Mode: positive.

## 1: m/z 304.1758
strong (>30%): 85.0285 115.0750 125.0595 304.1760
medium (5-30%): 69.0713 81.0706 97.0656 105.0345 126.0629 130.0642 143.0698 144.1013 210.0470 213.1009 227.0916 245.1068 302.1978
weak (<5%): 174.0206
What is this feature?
Fragments are those of a acylcarnitine. Mass fits CAR 7:1;O2, C14H25NO6, as [M+H]+. Retention 68 s.
Fragment ions: 81.0706 = C6H9+ | 85.0285 = C4H5O2+ | 97.0656 = C6H9O+ | 115.0750 = C6H11O2+ | 125.0595 = C7H9O2+ | 130.0642 = C9H8N+ | 143.0698 = C7H11O3+ | 144.1013 = C7H14NO2+ | 227.0916 = C11H15O5+ (loss of C3H11NO) | 304.1760 = C14H26NO6+ (precursor)

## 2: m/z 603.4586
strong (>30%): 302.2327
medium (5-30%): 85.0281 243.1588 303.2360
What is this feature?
Composition C32H63N2O8+; not identified further. Class: Fatty Acyls. (p = 0.97). Retention 256 s.
Fragment ions: 85.0281 = C4H5O2+ | 243.1588 = C13H23O4+ | 302.2327 = C16H32NO4+

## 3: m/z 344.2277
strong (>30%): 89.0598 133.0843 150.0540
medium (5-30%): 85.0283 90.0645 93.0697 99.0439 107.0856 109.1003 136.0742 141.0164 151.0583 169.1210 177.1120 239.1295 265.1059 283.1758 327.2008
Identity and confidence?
Composition C14H34NO8+; not identified further. Class: Organooxygen compounds. (p = 0.94). Retention 153 s.
Fragment ions: 85.0283 = C4H5O2+ | 89.0598 = C4H9O2+ | 93.0697 = C7H9+ | 99.0439 = C5H7O2+ | 107.0856 = C8H11+ | 109.1003 = C8H13+ | 150.0540 = C8H8NO2+ | 169.1210 = C10H17O2+ | 177.1120 = C8H17O4+ | 327.2008 = C14H31O8+ (loss of NH3)

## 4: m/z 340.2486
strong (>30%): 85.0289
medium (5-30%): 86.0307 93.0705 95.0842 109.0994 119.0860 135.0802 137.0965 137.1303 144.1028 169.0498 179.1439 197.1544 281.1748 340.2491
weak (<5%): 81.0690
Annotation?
Level 3: CAR 12:2 | C19H33NO4 | [M+H]+. Retention 296 s.
Fragment ions: 81.0690 = C6H9+ | 85.0289 = C4H5O2+ | 93.0705 = C7H9+ | 119.0860 = C9H11+ | 135.0802 = C9H11O+ | 137.0965 = C9H13O+ | 169.0498 = C8H9O4+ | 281.1748 = C16H25O4+ (loss of C3H9N) | 340.2491 = C19H34NO4+ (precursor)

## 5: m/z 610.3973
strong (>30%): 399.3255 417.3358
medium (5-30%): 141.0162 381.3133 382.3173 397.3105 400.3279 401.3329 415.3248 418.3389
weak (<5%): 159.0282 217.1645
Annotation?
Likely formula C33H52O9 ([M+NH4]+, ion C33H56NO9+). Class: Steroids and steroid derivatives. (p = 0.95). Retention 337 s.
Fragment ions: 159.0282 = C6H7O5+ | 381.3133 = C27H41O+ | 397.3105 = C27H41O2+ | 399.3255 = C27H43O2+ | 417.3358 = C27H45O3+

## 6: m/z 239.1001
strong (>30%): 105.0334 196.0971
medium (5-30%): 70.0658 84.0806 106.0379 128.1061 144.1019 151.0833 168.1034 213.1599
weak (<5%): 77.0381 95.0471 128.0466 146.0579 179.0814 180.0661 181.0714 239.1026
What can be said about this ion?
Likely formula C9H16N2O4 ([M+Na]+, ion C9H16N2NaO4+). Class: Carboxylic acids and derivatives. Another ion of the same compound would help confirm this. (p = 0.92). Retention 25 s.
Fragment ions: 70.0658 = C4H8N+ | 77.0381 = C6H5+ | 84.0806 = C5H10N+ | 105.0334 = C7H5O+ | 128.1061 = C7H14NO+ | 144.1019 = C7H14NO2+ (loss of C2H2NNaO2) | 151.0833 = C6H12N2NaO+ (loss of C3H4O3) | 239.1026 = C9H16N2NaO4+ (precursor)

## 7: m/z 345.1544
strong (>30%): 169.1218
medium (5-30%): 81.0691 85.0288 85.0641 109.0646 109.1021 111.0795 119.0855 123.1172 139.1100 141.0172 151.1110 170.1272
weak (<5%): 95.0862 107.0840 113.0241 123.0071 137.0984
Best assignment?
Likely formula C16H24O8 ([M+H]+, ion C16H25O8+). (p = 0.94). Retention 175 s.
Fragment ions: 81.0691 = C6H9+ | 85.0288 = C4H5O2+ | 85.0641 = C5H9O+ | 95.0862 = C7H11+ | 109.0646 = C7H9O+ | 111.0795 = C7H11O+ | 119.0855 = C9H11+ | 123.1172 = C9H15+ | 141.0172 = C6H5O4+ | 151.1110 = C10H15O+ | 169.1218 = C10H17O2+

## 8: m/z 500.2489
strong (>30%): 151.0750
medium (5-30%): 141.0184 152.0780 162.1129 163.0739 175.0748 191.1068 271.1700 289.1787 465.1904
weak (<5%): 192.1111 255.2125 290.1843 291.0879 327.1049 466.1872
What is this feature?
Likely formula C24H34O10 ([M+NH4]+, ion C24H38NO10+). (p = 0.96). Retention 269 s.
Fragment ions: 141.0184 = C6H5O4+ | 151.0750 = C9H11O2+ | 162.1129 = C7H16NO3+ | 175.0748 = C11H11O2+ | 191.1068 = C12H15O2+ | 289.1787 = C18H25O3+

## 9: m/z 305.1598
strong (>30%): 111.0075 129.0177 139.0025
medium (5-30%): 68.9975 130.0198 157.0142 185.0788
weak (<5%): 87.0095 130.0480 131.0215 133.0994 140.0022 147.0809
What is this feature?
Likely formula C14H24O7 ([M+H]+, ion C14H25O7+). Class: Carboxylic acids and derivatives. (p = 0.99). Retention 299 s.
Ranked candidates for C14H24O7 [M+H]+: CCCCOC(=O)CC(O)(CC(=O)OCC)C(=O)OCC 0.06 | 5-butoxy-3-butoxycarbonyl-3-hydroxy-5-oxopentanoic acid, CCCCOC(=O)CC(O)(CC(=O)O)C(=O)OCCCC 0.05 | 1,3-Dibutyl citrate, CCCCOC(=O)CC(O)(CC(=O)OCCCC)C(=O)O 0.05 | something else 0.84
Fragment ions: 68.9975 = C3HO2+ | 111.0075 = C5H3O3+ | 129.0177 = C5H5O4+

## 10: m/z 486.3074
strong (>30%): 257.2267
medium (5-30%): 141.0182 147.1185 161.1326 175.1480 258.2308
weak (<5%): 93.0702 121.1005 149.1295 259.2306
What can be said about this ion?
Likely formula C25H40O8 ([M+NH4]+, ion C25H44NO8+). Class: Steroids and steroid derivatives. (p = 0.98). Retention 298 s.
Ranked candidates for C25H40O8 [M+NH4]+: Androstanediol glucuronide, CC12CCC3C(CCC4CC(OC5OC(C(=O)O)C(O)C(O)C5O)CCC43C)C1CCC2O 0.45 | 3alpha-hydroxy-5alpha-androstane 17-O-(beta-glucuronate), CC12CCC(O)CC1CCC1C2CCC2(C)C(OC3OC(C(=O)O)C(O)C(O)C3O)CCC12 0.22 | 3,17-Androstanediol glucuronide, CC12CCC3C(CCC4CC(OC(=O)C5OC(O)C(O)C(O)C5O)CCC43C)C1CCC2O 0.05 | CC12CCC(O)CC1CCC1C2CCC2(C)C(OC3C(O)OC(C(=O)O)C(O)C3O)CCC12 0.04 | something else 0.24
Fragment ions: 121.1005 = C9H13+ | 141.0182 = C6H5O4+ | 161.1326 = C12H17+ | 175.1480 = C13H19+ | 257.2267 = C19H29+

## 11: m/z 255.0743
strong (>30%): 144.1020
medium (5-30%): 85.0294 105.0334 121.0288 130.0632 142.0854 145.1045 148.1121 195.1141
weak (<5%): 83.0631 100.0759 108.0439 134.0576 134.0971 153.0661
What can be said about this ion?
Likely formula C9H16N2O4 ([M+K]+, ion C9H16KN2O4+). Class: Carboxylic acids and derivatives. Another ion of the same compound would help confirm this. (p = 0.91). Retention 29 s.
Fragment ions: 105.0334 = C7H5O+ | 121.0288 = C7H5O2+ | 142.0854 = C7H12NO2+ | 144.1020 = C7H14NO2+

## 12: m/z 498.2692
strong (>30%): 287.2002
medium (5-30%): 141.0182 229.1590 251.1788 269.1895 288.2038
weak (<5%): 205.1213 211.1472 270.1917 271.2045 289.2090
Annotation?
Likely formula C25H36O9 ([M+NH4]+, ion C25H40NO9+). (p = 0.98). Retention 253 s.
Ranked candidates for C25H36O9 [M+NH4]+: 11-Oxo-androsterone glucuronide, CC12CC(=O)C3C(CCC4CC(OC5OC(C(=O)O)C(O)C(O)C5O)CCC43C)C1CCC2=O 0.14 | something else 0.86
Fragment ions: 141.0182 = C6H5O4+ | 229.1590 = C16H21O+ | 251.1788 = C19H23+ | 269.1895 = C19H25O+ | 271.2045 = C19H27O+ | 287.2002 = C19H27O2+

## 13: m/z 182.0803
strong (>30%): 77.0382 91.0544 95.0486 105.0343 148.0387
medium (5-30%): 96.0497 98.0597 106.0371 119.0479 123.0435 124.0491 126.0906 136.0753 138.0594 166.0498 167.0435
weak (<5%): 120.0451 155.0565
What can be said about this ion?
Composition C9H12NO3+; not identified further. (p = 0.92). Retention 23 s.
Fragment ions: 77.0382 = C6H5+ | 91.0544 = C7H7+ (loss of C2H5NO3) | 95.0486 = C6H7O+ (loss of C3H5NO2) | 98.0597 = C5H8NO+ (loss of C4H4O2) | 105.0343 = C7H5O+ (loss of C2H7NO2) | 120.0451 = C7H6NO+ (loss of C2H6O2) | 123.0435 = C7H7O2+ (loss of C2H5NO) | 126.0906 = C7H12NO+ (loss of C2O2) | 136.0753 = C8H10NO+ (loss of CH2O2) | 148.0387 = C8H6NO2+ (loss of CH6O) | 166.0498 = C8H8NO3+ (loss of CH4)

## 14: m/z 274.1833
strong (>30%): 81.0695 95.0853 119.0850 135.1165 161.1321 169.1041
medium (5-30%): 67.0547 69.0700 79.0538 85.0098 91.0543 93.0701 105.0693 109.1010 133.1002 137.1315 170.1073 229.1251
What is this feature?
Tentative composition C14H28NO2S+. (p = 0.76). Retention 280 s.
Fragment ions: 67.0547 = C5H7+ | 69.0700 = C5H9+ | 79.0538 = C6H7+ | 81.0695 = C6H9+ | 85.0098 = C4H5S+ | 91.0543 = C7H7+ | 93.0701 = C7H9+ | 95.0853 = C7H11+ | 105.0693 = C8H9+ | 109.1010 = C8H13+ | 119.0850 = C9H11+ | 133.1002 = C10H13+ | 135.1165 = C10H15+ | 137.1315 = C10H17+ | 161.1321 = C12H17+ | 169.1041 = C10H17S+ | 229.1251 = C12H21O2S+ (loss of C2H7N)

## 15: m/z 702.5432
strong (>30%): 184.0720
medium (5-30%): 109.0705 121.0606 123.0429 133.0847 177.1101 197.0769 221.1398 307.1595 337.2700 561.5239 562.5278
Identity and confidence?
Level 4: C39H77NO7P+. Retention 528 s.
Fragment ions: 123.0429 = C7H7O2+ | 184.0720 = C9H12O4+• | 561.5239 = C37H69O3+

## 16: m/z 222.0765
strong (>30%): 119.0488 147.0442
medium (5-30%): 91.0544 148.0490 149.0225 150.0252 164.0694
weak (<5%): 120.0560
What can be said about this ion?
Composition C11H12NO4+; not identified further. (p = 1.00). Retention 130 s.
Fragment ions: 91.0544 = C7H7+ | 119.0488 = C8H7O+ | 147.0442 = C9H7O2+ (loss of C2H5NO2) | 149.0225 = C8H5O3+ (loss of C3H7NO) | 164.0694 = C9H10NO2+ (loss of C2H2O2)

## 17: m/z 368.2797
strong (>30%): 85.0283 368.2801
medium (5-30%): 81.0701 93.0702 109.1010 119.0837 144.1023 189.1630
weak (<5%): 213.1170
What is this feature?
Composition C21H38NO4+; not identified further. Class: Fatty Acyls. (p = 1.00). Retention 330 s.
Fragment ions: 81.0701 = C6H9+ | 85.0283 = C4H5O2+ | 93.0702 = C7H9+ | 109.1010 = C8H13+ | 144.1023 = C7H14NO2+ | 189.1630 = C14H21+ | 368.2801 = C21H38NO4+ (precursor)

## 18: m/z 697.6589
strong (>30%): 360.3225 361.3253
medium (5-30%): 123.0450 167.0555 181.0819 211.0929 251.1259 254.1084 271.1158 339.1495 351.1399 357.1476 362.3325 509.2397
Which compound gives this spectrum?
Composition C44H86N2NaO2+; not identified further. (p = 0.99). Retention 551 s.
Fragment ions: 360.3225 = C22H43NNaO+

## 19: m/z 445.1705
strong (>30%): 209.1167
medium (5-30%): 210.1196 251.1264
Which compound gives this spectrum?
Likely formula C20H28O11 ([M+H]+, ion C20H29O11+). (p = 0.90). Retention 281 s.
Ranked candidates for C20H28O11 [M+H]+: CCCCCc1oc(CCC(=O)OC2OC(C(=O)O)C(O)C(O)C2O)c(C(=O)O)c1C (in silico) 0.11 | something else 0.89
Fragment ions: 209.1167 = C12H17O3+ | 251.1264 = C14H19O4+

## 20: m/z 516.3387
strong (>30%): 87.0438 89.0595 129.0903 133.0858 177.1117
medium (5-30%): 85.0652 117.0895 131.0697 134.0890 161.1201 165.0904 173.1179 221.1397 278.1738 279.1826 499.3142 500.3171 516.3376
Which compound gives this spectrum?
Composition C23H50NO11+; not identified further. Class: Organooxygen compounds. (p = 0.96). Retention 228 s.
Fragment ions: 85.0652 = C5H9O+ | 87.0438 = C4H7O2+ | 89.0595 = C4H9O2+ | 129.0903 = C7H13O2+ | 131.0697 = C6H11O3+ | 133.0858 = C6H13O3+ | 165.0904 = C10H13O2+ | 177.1117 = C8H17O4+ | 278.1738 = C16H24NO3+ | 516.3376 = C23H50NO11+ (precursor)

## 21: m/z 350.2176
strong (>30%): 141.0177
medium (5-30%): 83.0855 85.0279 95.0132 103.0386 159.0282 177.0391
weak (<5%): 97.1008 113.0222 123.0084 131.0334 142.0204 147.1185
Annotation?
Likely formula C16H28O7 ([M+NH4]+, ion C16H32NO7+). Class: Organooxygen compounds. (p = 0.97). Retention 265 s.
Ranked candidates for C16H28O7 [M+NH4]+: CC1CCC(C(C)C)C(OC2OC(C(=O)O)C(O)C(O)C2O)C1 0.27 | something else 0.73
Fragment ions: 83.0855 = C6H11+ | 85.0279 = C4H5O2+ | 95.0132 = C5H3O2+ | 103.0386 = C4H7O3+ | 131.0334 = C5H7O4+ | 141.0177 = C6H5O4+ | 159.0282 = C6H7O5+ | 177.0391 = C6H9O6+

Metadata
Sample origin: Homo sapiens
Mass spectrometer: maXis
Sample: treatment: storage in freezer for 3 months; material: urine
Title: Urine Storage Study 5.16.22
